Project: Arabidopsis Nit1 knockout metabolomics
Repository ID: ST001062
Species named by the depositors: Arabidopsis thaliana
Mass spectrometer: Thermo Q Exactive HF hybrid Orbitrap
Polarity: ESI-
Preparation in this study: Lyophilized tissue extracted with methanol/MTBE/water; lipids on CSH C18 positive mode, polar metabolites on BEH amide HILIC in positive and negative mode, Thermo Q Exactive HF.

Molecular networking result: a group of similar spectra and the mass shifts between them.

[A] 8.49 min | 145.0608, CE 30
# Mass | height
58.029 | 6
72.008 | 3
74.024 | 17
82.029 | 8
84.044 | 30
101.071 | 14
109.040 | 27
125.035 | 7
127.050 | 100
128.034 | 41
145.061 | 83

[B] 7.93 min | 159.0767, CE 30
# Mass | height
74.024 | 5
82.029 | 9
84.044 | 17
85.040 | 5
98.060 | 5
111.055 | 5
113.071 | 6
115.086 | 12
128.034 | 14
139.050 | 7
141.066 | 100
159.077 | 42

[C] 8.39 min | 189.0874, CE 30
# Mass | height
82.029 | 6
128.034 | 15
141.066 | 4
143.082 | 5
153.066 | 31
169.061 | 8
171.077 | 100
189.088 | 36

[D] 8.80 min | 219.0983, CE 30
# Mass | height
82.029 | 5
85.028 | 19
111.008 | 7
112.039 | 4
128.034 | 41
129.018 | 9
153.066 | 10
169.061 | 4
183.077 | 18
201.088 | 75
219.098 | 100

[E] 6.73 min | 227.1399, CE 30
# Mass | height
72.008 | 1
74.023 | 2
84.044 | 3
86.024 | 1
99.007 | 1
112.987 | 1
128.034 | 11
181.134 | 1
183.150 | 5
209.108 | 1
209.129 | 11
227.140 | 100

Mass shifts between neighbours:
C vs A: delta m/z 44.027, +C2H4O
B vs A: delta m/z 14.016, +CH2
E vs A: delta m/z 82.079, +C6H10
D vs A: delta m/z 74.038, +C3H6O2

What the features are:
A: Putatively Glutamine (C5H10N2O3, [M-H]-): N=C(O)CCC(N)C(=O)O Alternative with the same formula: Ala-gly (CC(N)C(=O)NCC(=O)O).
C: The ion is C7H13N2O4-.
B: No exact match. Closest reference: Theanine, CCN=C(O)CCC(N)C(=O)O ([M-H]- 173.0932), shifted by -14.0157 (-CH2). Likely C6H12N2O3, observed as [M-H]-. Most simply one CH2 fewer (demethylated form or lower homolog), position undetermined. The scaffold is a hypothesis.
E: The ion is C11H19N2O3-. Class: Carboxylic acids and derivatives.
D: Likely formula C8H16N2O5 ([M-H]-, ion C8H15N2O5-).
